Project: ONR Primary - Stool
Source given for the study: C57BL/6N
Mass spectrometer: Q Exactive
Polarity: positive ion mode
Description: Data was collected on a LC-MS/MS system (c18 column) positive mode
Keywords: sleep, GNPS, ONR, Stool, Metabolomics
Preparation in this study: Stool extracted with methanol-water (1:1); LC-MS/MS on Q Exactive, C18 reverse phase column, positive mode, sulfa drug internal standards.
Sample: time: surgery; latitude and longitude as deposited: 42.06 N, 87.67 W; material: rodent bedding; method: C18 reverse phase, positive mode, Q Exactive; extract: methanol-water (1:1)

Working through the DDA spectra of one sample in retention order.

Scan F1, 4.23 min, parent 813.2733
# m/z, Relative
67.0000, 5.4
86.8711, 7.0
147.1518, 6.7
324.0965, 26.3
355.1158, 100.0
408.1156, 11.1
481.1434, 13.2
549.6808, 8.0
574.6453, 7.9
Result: Unassigned.

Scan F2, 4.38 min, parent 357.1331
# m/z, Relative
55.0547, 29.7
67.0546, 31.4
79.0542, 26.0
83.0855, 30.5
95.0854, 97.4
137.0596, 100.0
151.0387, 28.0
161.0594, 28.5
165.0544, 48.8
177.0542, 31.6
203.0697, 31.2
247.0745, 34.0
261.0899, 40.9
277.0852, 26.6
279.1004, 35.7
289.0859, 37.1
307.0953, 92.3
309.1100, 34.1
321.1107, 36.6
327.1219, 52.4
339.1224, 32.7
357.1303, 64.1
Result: Unassigned.

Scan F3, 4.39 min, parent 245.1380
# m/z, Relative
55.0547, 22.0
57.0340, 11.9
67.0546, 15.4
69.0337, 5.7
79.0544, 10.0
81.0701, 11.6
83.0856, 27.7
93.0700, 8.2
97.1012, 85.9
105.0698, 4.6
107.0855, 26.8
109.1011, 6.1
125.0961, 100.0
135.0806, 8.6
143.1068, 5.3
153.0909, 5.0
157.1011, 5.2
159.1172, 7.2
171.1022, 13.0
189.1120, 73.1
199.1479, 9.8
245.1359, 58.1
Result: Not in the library, but it fragments like Diethyl 2-methyl-3-oxosuccinate (CCOC(=O)C(=O)C(C)C(=O)OCC) offset by +42.0470 = +C3H6. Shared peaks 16, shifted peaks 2. Ion C12H21O5+, neutral C12H20O5. The scaffold is a hypothesis.
Peaks: 55.0547: C4H7+ (C8H14O5 lost) | 57.0340: C3H5O+ (C9H16O4 lost) | 67.0546: C5H7+ (C7H14O5 lost) | 69.0337: C4H5O+ (C8H16O4 lost) | 79.0544: C6H7+ (C6H14O5 lost) | 81.0701: C6H9+ (C6H12O5 lost) | 83.0856: C6H11+ (C6H10O5 lost) | 93.0700: C7H9+ (C5H12O5 lost) | 97.1012: C7H13+ (C5H8O5 lost) | 107.0855: C8H11+ (C4H10O5 lost) | 109.1011: C8H13+ (C4H8O5 lost) | 125.0961: C8H13O+ (C4H8O4 lost) | 135.0806: C9H11O+ (C3H10O4 lost) | 153.0909: C9H13O2+ (C3H8O3 lost) | 171.1022: C9H15O3+ (C3H6O2 lost) | 189.1120: C9H17O4+ (C3H4O lost) | 245.1359: C12H21O5+ (precursor)

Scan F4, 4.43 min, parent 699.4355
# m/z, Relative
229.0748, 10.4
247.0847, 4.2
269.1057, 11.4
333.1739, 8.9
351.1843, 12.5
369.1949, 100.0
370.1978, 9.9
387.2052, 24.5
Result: Unknown.

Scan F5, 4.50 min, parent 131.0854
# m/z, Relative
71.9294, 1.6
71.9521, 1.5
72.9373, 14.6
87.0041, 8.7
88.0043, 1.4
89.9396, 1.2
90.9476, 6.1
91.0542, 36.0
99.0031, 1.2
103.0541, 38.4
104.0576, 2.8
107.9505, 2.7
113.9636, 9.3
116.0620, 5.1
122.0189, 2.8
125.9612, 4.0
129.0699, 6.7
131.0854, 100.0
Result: Ion formula C10H11+; adduct and structure open. Estimated probability 0.94.
Peaks: 91.0542: C7H7+ (C3H4 lost) | 103.0541: C8H7+ (C2H4 lost) | 116.0620: C9H8+• | 131.0854: C10H11+ (precursor)

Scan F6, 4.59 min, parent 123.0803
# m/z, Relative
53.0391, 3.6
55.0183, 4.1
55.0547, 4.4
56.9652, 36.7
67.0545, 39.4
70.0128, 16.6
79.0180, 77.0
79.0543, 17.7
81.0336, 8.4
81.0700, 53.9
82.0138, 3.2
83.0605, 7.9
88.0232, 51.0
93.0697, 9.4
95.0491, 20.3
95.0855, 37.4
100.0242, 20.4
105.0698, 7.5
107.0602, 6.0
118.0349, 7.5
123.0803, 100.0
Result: Ion C8H11O+, likely [M+H]+ of C8H10O; structure open. Estimated probability 0.96.
Possible structures for C8H10O [M+H]+ (probability): 4-Ethylphenol, CCc1ccc(O)cc1: 6% | 1-Phenylethanol, CC(O)c1ccccc1: 5% | 2-Methylbenzyl alcohol, Cc1ccccc1CO: 4% | 2,6-Xylenol, Cc1cccc(C)c1O: 3% | none of these: 82%
Peaks: 53.0391: C4H5+ (C4H6O lost) | 55.0183: C3H3O+ (C5H8 lost) | 55.0547: C4H7+ (C4H4O lost) | 67.0545: C5H7+ (C3H4O lost) | 79.0180: C5H3O+ (C3H8 lost) | 79.0543: C6H7+ (C2H4O lost) | 81.0336: C5H5O+ (C3H6 lost) | 81.0700: C6H9+ (C2H2O lost) | 93.0697: C7H9+ (CH2O lost) | 95.0491: C6H7O+ (C2H4 lost) | 95.0855: C7H11+ (CO lost) | 105.0698: C8H9+ (H2O lost) | 123.0803: C8H11O+ (precursor)

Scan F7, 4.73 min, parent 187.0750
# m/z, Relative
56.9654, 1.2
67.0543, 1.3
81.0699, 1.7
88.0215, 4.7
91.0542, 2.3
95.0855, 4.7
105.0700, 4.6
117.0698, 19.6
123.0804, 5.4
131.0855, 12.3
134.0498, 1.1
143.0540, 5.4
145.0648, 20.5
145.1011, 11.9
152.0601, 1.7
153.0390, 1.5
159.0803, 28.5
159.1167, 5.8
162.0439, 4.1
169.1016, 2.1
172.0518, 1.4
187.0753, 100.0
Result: Ion formula C12H11O2+; adduct and structure open. Estimated probability 1.00.
Peaks: 67.0543: C5H7+ (C7H4O2 lost) | 91.0542: C7H7+ (C5H4O2 lost) | 105.0700: C8H9+ (C4H2O2 lost) | 117.0698: C9H9+ (C3H2O2 lost) | 131.0855: C10H11+ (C2O2 lost) | 145.0648: C10H9O+ (C2H2O lost) | 159.0803: C11H11O+ (CO lost) | 187.0753: C12H11O2+ (precursor)

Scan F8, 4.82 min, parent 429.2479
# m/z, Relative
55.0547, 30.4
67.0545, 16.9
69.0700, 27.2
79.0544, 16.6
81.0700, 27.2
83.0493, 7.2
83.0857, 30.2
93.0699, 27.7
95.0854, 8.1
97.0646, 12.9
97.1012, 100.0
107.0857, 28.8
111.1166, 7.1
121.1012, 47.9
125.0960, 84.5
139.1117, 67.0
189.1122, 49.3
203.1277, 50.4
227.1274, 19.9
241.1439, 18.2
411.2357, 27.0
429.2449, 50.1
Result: Unassigned.

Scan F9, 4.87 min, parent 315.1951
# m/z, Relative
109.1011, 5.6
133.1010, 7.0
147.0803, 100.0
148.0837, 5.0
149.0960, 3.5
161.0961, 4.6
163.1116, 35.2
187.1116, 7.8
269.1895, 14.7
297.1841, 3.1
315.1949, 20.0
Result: Ion formula C20H27O3+; adduct and structure open. Estimated probability 1.00.
Peaks: 109.1011: C8H13+ | 133.1010: C10H13+ (C10H14O3 lost) | 147.0803: C10H11O+ (C10H16O2 lost) | 161.0961: C11H13O+ (C9H14O2 lost) | 163.1116: C11H15O+ (C9H12O2 lost) | 187.1116: C13H15O+ (C7H12O2 lost) | 269.1895: C19H25O+ (CH2O2 lost) | 315.1949: C20H27O3+ (precursor)

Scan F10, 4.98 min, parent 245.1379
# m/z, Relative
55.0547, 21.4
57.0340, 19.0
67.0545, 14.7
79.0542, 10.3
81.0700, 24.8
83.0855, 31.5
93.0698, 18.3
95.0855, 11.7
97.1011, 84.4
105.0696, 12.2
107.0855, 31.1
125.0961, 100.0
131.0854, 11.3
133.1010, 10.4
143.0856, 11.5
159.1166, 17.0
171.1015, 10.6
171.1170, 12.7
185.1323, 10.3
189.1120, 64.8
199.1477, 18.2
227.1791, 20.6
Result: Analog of Diethyl 2-methyl-3-oxosuccinate (CCOC(=O)C(=O)C(C)C(=O)OCC); mass difference +42.0470, +C3H6. 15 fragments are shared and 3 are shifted. Likely C12H20O5, observed as [M+H]+. The formula is firmer than the structure.
Peaks: 55.0547: C4H7+ (C8H14O5 lost) | 57.0340: C3H5O+ (C9H16O4 lost) | 67.0545: C5H7+ (C7H14O5 lost) | 79.0542: C6H7+ (C6H14O5 lost) | 81.0700: C6H9+ (C6H12O5 lost) | 83.0855: C6H11+ (C6H10O5 lost) | 93.0698: C7H9+ (C5H12O5 lost) | 97.1011: C7H13+ (C5H8O5 lost) | 107.0855: C8H11+ (C4H10O5 lost) | 125.0961: C8H13O+ (C4H8O4 lost) | 171.1015: C9H15O3+ (C3H6O2 lost) | 189.1120: C9H17O4+ (C3H4O lost)

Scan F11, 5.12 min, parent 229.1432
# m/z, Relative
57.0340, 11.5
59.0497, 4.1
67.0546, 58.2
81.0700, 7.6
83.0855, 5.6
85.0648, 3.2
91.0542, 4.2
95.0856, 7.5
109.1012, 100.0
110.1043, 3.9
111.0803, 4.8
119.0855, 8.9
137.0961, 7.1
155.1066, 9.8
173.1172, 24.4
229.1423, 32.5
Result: Ion C12H21O4+, likely [M+H]+ of C12H20O4; structure open. Estimated probability 0.96.
Peaks: 57.0340: C3H5O+ (C9H16O3 lost) | 59.0497: C3H7O+ (C9H14O3 lost) | 67.0546: C5H7+ (C7H14O4 lost) | 81.0700: C6H9+ (C6H12O4 lost) | 83.0855: C6H11+ (C6H10O4 lost) | 91.0542: C7H7+ (C5H14O4 lost) | 95.0856: C7H11+ (C5H10O4 lost) | 109.1012: C8H13+ (C4H8O4 lost) | 111.0803: C7H11O+ (C5H10O3 lost) | 119.0855: C9H11+ (C3H10O4 lost) | 137.0961: C9H13O+ (C3H8O3 lost) | 155.1066: C9H15O2+ (C3H6O2 lost) | 173.1172: C9H17O3+ (C3H4O lost) | 229.1423: C12H21O4+ (precursor)

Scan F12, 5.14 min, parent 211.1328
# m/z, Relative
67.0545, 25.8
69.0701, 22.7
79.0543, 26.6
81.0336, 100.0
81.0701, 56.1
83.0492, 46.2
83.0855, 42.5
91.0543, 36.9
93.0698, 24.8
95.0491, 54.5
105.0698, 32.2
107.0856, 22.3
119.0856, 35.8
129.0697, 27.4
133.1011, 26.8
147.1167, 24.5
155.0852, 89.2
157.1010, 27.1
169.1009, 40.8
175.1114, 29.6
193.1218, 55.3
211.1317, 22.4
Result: Ion formula C12H19O3+; adduct and structure open. Estimated probability 1.00.
Peaks: 67.0545: C5H7+ (C7H12O3 lost) | 69.0701: C5H9+ (C7H10O3 lost) | 79.0543: C6H7+ (C6H12O3 lost) | 81.0336: C5H5O+ (C7H14O2 lost) | 81.0701: C6H9+ (C6H10O3 lost) | 83.0492: C5H7O+ (C7H12O2 lost) | 83.0855: C6H11+ (C6H8O3 lost) | 91.0543: C7H7+ (C5H12O3 lost) | 93.0698: C7H9+ (C5H10O3 lost) | 95.0491: C6H7O+ (C6H12O2 lost) | 105.0698: C8H9+ (C4H10O3 lost) | 107.0856: C8H11+ (C4H8O3 lost) | 119.0856: C9H11+ (C3H8O3 lost) | 129.0697: C10H9+ (C2H10O3 lost) | 133.1011: C10H13+ (C2H6O3 lost) | 147.1167: C11H15+ (CH2O2 + H2O lost) | 157.1010: C12H13+ (3 H2O lost) | 175.1114: C12H15O+ (2 H2O lost) | 193.1218: C12H17O2+ (H2O lost) | 211.1317: C12H19O3+ (precursor)

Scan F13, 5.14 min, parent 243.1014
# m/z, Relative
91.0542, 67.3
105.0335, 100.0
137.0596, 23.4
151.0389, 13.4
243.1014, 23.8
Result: Ion formula C15H15O3+; adduct and structure open. Estimated probability 1.00.
Peaks: 91.0542: C7H7+ (C8H8O3 lost) | 105.0335: C7H5O+ (C8H10O2 lost) | 137.0596: C8H9O2+ (C7H6O lost) | 151.0389: C8H7O3+ (C7H8 lost) | 243.1014: C15H15O3+ (precursor)

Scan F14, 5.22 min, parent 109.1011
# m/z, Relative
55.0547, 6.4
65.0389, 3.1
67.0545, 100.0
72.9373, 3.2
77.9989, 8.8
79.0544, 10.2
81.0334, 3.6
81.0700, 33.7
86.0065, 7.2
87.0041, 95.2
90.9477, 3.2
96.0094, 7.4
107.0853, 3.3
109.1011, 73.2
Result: Ion formula C8H13+; adduct and structure open. Estimated probability 1.00.
Peaks: 55.0547: C4H7+ (C4H6 lost) | 67.0545: C5H7+ (C3H6 lost) | 79.0544: C6H7+ (C2H6 lost) | 81.0700: C6H9+ (C2H4 lost) | 109.1011: C8H13+ (precursor)

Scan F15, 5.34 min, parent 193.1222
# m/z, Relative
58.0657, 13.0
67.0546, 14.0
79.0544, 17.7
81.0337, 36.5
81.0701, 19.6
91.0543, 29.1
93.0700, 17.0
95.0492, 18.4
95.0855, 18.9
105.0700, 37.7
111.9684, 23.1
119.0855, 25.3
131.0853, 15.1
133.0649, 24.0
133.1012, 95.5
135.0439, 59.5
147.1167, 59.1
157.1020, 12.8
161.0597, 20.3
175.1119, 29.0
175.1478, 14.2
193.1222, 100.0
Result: Ion formula C12H17O2+; adduct and structure open. Estimated probability 1.00.
Peaks: 67.0546: C5H7+ (C7H10O2 lost) | 79.0544: C6H7+ (C6H10O2 lost) | 81.0337: C5H5O+ (C7H12O lost) | 81.0701: C6H9+ (C6H8O2 lost) | 91.0543: C7H7+ (C5H10O2 lost) | 93.0700: C7H9+ (C5H8O2 lost) | 95.0492: C6H7O+ (C6H10O lost) | 95.0855: C7H11+ (C5H6O2 lost) | 105.0700: C8H9+ (C4H8O2 lost) | 119.0855: C9H11+ (C3H6O2 lost) | 131.0853: C10H11+ (C2H6O2 lost) | 133.0649: C9H9O+ (C3H8O lost) | 133.1012: C10H13+ (C2H4O2 lost) | 135.0439: C8H7O2+ (C4H10 lost) | 147.1167: C11H15+ (CH2O2 lost) | 157.1020: C12H13+ (2 H2O lost) | 175.1119: C12H15O+ (H2O lost) | 193.1222: C12H17O2+ (precursor)

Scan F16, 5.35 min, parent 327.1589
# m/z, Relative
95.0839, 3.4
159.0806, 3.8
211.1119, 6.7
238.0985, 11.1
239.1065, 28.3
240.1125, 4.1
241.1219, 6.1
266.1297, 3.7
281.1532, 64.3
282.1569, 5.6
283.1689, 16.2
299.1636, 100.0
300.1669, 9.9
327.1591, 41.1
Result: Ion formula C20H23O4+; adduct and structure open. Estimated probability 1.00.
Peaks: 211.1119: C15H15O+ (C5H8O3 lost) | 238.0985: C16H14O2+• | 239.1065: C16H15O2+ (C4H8O2 lost) | 241.1219: C16H17O2+ (C4H6O2 lost) | 281.1532: C19H21O2+ (CH2O2 lost) | 283.1689: C19H23O2+ (CO2 lost) | 299.1636: C19H23O3+ (CO lost) | 327.1591: C20H23O4+ (precursor)

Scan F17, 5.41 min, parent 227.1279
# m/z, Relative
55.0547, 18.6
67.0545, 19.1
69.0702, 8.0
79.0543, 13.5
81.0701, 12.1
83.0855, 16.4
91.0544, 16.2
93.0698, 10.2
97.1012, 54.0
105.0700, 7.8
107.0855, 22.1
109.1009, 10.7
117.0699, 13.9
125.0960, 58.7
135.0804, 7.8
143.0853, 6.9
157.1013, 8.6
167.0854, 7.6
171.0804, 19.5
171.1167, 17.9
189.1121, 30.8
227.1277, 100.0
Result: Ion formula C12H19O4+; adduct and structure open. Estimated probability 0.99.
Peaks: 55.0547: C4H7+ (C8H12O4 lost) | 67.0545: C5H7+ (C7H12O4 lost) | 69.0702: C5H9+ (C7H10O4 lost) | 79.0543: C6H7+ (C6H12O4 lost) | 81.0701: C6H9+ (C6H10O4 lost) | 83.0855: C6H11+ (C6H8O4 lost) | 91.0544: C7H7+ (C5H12O4 lost) | 93.0698: C7H9+ (C5H10O4 lost) | 97.1012: C7H13+ (C5H6O4 lost) | 105.0700: C8H9+ (C4H10O4 lost) | 107.0855: C8H11+ (C4H8O4 lost) | 109.1009: C8H13+ (C4H6O4 lost) | 117.0699: C9H9+ (C3H10O4 lost) | 125.0960: C8H13O+ (C4H6O3 lost) | 135.0804: C9H11O+ (C3H8O3 lost) | 143.0853: C11H11+ (CH8O4 lost) | 189.1121: C9H17O4+ (C3H2 lost) | 227.1277: C12H19O4+ (precursor)

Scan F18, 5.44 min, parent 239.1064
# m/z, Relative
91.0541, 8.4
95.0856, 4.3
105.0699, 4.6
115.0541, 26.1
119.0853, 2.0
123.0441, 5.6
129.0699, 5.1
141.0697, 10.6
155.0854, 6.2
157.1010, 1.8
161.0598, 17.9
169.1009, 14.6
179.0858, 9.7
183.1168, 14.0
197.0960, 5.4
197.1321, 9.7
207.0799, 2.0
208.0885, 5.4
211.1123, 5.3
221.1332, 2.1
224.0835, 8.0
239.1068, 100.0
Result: Ion formula C16H15O2+; adduct and structure open. Estimated probability 1.00.
Peaks: 91.0541: C7H7+ (C9H8O2 lost) | 105.0699: C8H9+ (C8H6O2 lost) | 115.0541: C9H7+ (C7H8O2 lost) | 119.0853: C9H11+ (C7H4O2 lost) | 123.0441: C7H7O2+ (C9H8 lost) | 129.0699: C10H9+ (C6H6O2 lost) | 141.0697: C11H9+ (C5H6O2 lost) | 155.0854: C12H11+ (C4H4O2 lost) | 157.1010: C12H13+ (C4H2O2 lost) | 161.0598: C10H9O2+ (C6H6 lost) | 169.1009: C13H13+ (C3H2O2 lost) | 179.0858: C14H11+ (C2H4O2 lost) | 183.1168: C14H15+ (C2O2 lost) | 197.0960: C14H13O+ (C2H2O lost) | 207.0799: C15H11O+ (CH4O lost) | 208.0885: C15H12O+• | 211.1123: C15H15O+ (CO lost) | 224.0835: C15H12O2+• | 239.1068: C16H15O2+ (precursor)

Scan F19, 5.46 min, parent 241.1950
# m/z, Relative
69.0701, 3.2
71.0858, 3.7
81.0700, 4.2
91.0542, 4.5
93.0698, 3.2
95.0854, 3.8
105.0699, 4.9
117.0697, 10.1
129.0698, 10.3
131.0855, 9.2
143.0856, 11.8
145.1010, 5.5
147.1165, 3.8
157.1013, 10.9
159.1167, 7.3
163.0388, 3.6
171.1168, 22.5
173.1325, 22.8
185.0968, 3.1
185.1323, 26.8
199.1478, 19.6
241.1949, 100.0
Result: Ion formula C18H25+; adduct and structure open. Estimated probability 0.99.
Peaks: 69.0701: C5H9+ (C13H16 lost) | 71.0858: C5H11+ (C13H14 lost) | 81.0700: C6H9+ (C12H16 lost) | 91.0542: C7H7+ (C11H18 lost) | 93.0698: C7H9+ (C11H16 lost) | 95.0854: C7H11+ (C11H14 lost) | 105.0699: C8H9+ (C10H16 lost) | 117.0697: C9H9+ (C9H16 lost) | 129.0698: C10H9+ (C8H16 lost) | 131.0855: C10H11+ (C8H14 lost) | 143.0856: C11H11+ (C7H14 lost) | 145.1010: C11H13+ (C7H12 lost) | 147.1165: C11H15+ (C7H10 lost) | 157.1013: C12H13+ (C6H12 lost) | 159.1167: C12H15+ (C6H10 lost) | 171.1168: C13H15+ (C5H10 lost) | 173.1325: C13H17+ (C5H8 lost) | 185.1323: C14H17+ (C4H8 lost) | 199.1478: C15H19+ (C3H6 lost) | 241.1949: C18H25+ (precursor)

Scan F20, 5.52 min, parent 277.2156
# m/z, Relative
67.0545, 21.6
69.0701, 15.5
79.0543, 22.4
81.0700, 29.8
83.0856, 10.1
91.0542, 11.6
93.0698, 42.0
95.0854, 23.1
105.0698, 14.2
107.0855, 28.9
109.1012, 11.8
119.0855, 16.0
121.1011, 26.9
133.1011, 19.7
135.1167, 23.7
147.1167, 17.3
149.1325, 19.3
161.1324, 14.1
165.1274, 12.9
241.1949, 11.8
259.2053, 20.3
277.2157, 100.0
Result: Ion formula C18H29O2+; adduct and structure open. Estimated probability 1.00.
Peaks: 67.0545: C5H7+ | 69.0701: C5H9+ | 79.0543: C6H7+ (C12H22O2 lost) | 81.0700: C6H9+ (C12H20O2 lost) | 83.0856: C6H11+ (C12H18O2 lost) | 91.0542: C7H7+ (C11H22O2 lost) | 93.0698: C7H9+ (C11H20O2 lost) | 95.0854: C7H11+ (C11H18O2 lost) | 105.0698: C8H9+ (C10H20O2 lost) | 107.0855: C8H11+ (C10H18O2 lost) | 109.1012: C8H13+ (C10H16O2 lost) | 119.0855: C9H11+ (C9H18O2 lost) | 121.1011: C9H13+ (C9H16O2 lost) | 133.1011: C10H13+ (C8H16O2 lost) | 135.1167: C10H15+ (C8H14O2 lost) | 147.1167: C11H15+ (C7H14O2 lost) | 149.1325: C11H17+ (C7H12O2 lost) | 161.1324: C12H17+ (C6H12O2 lost) | 165.1274: C11H17O+ (C7H12O lost) | 241.1949: C18H25+ (2 H2O lost) | 259.2053: C18H27O+ (H2O lost) | 277.2157: C18H29O2+ (precursor)

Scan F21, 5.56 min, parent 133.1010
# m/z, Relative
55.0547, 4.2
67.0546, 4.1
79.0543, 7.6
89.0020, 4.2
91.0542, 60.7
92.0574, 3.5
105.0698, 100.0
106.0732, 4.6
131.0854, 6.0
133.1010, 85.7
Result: Ion formula C10H13+; adduct and structure open. Estimated probability 1.00.
Peaks: 55.0547: C4H7+ (C6H6 lost) | 67.0546: C5H7+ (C5H6 lost) | 79.0543: C6H7+ (C4H6 lost) | 91.0542: C7H7+ (C3H6 lost) | 105.0698: C8H9+ (C2H4 lost) | 133.1010: C10H13+ (precursor)

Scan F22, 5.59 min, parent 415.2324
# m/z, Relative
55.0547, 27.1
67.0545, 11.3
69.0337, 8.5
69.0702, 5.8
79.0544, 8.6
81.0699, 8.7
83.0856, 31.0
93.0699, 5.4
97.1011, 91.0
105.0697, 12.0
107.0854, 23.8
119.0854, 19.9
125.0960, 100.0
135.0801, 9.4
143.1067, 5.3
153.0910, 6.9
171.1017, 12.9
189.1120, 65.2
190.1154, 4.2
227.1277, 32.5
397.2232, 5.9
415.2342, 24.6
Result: Ion formula C21H35O8+; adduct and structure open. Estimated probability 0.94.
Peaks: 55.0547: C4H7+ | 67.0545: C5H7+ | 69.0337: C4H5O+ | 69.0702: C5H9+ | 79.0544: C6H7+ | 81.0699: C6H9+ | 83.0856: C6H11+ | 93.0699: C7H9+ | 97.1011: C7H13+ | 105.0697: C8H9+ | 107.0854: C8H11+ | 119.0854: C9H11+ | 125.0960: C8H13O+ | 135.0801: C9H11O+ | 143.1067: C8H15O2+ | 153.0910: C9H13O2+ | 171.1017: C9H15O3+ | 189.1120: C9H17O4+ | 227.1277: C12H19O4+ (C9H16O4 lost) | 397.2232: C21H33O7+ (H2O lost) | 415.2342: C21H35O8+ (precursor)

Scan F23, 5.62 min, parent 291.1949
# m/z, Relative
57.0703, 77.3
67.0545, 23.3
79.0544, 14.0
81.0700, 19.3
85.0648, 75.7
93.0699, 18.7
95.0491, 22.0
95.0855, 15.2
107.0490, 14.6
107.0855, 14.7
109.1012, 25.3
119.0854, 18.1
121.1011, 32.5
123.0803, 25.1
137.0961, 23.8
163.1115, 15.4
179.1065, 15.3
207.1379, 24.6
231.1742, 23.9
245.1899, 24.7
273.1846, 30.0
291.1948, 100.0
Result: Ion formula C18H27O3+; adduct and structure open. Estimated probability 0.99.
Peaks: 57.0703: C4H9+ | 67.0545: C5H7+ | 79.0544: C6H7+ | 81.0700: C6H9+ | 85.0648: C5H9O+ | 93.0699: C7H9+ (C11H18O3 lost) | 95.0491: C6H7O+ (C12H20O2 lost) | 95.0855: C7H11+ (C11H16O3 lost) | 107.0490: C7H7O+ (C11H20O2 lost) | 107.0855: C8H11+ (C10H16O3 lost) | 109.1012: C8H13+ (C10H14O3 lost) | 119.0854: C9H11+ (C9H16O3 lost) | 121.1011: C9H13+ (C9H14O3 lost) | 123.0803: C8H11O+ (C10H16O2 lost) | 137.0961: C9H13O+ (C9H14O2 lost) | 163.1115: C11H15O+ (C7H12O2 lost) | 179.1065: C11H15O2+ (C7H12O lost) | 207.1379: C13H19O2+ (C5H8O lost) | 231.1742: C16H23O+ (C2H4O2 lost) | 245.1899: C17H25O+ (CH2O2 lost) | 273.1846: C18H25O2+ (H2O lost) | 291.1948: C18H27O3+ (precursor)

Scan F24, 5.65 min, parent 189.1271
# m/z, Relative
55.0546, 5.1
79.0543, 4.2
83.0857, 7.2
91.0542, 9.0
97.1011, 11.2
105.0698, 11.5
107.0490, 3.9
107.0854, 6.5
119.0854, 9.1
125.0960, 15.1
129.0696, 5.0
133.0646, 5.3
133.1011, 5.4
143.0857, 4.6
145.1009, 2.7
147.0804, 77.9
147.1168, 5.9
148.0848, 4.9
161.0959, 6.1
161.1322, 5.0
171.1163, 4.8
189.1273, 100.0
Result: Ion formula C13H17O+; adduct and structure open. Estimated probability 1.00.
Peaks: 55.0546: C4H7+ (C9H10O lost) | 79.0543: C6H7+ (C7H10O lost) | 83.0857: C6H11+ (C7H6O lost) | 91.0542: C7H7+ (C6H10O lost) | 97.1011: C7H13+ (C6H4O lost) | 105.0698: C8H9+ (C5H8O lost) | 107.0490: C7H7O+ (C6H10 lost) | 107.0854: C8H11+ (C5H6O lost) | 119.0854: C9H11+ (C4H6O lost) | 125.0960: C8H13O+ (C5H4 lost) | 129.0696: C10H9+ (C3H8O lost) | 133.0646: C9H9O+ (C4H8 lost) | 133.1011: C10H13+ (C3H4O lost) | 143.0857: C11H11+ (C2H6O lost) | 147.0804: C10H11O+ (C3H6 lost) | 147.1168: C11H15+ (C2H2O lost) | 161.0959: C11H13O+ (C2H4 lost) | 161.1322: C12H17+ (CO lost) | 171.1163: C13H15+ (H2O lost) | 189.1273: C13H17O+ (precursor)

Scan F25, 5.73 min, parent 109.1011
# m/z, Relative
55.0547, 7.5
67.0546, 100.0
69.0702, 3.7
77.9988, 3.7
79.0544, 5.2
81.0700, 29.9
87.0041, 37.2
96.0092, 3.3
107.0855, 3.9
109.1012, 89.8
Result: Ion formula C8H13+; adduct and structure open. Estimated probability 1.00.
Peaks: 55.0547: C4H7+ (C4H6 lost) | 67.0546: C5H7+ (C3H6 lost) | 79.0544: C6H7+ (C2H6 lost) | 81.0700: C6H9+ (C2H4 lost) | 109.1012: C8H13+ (precursor)
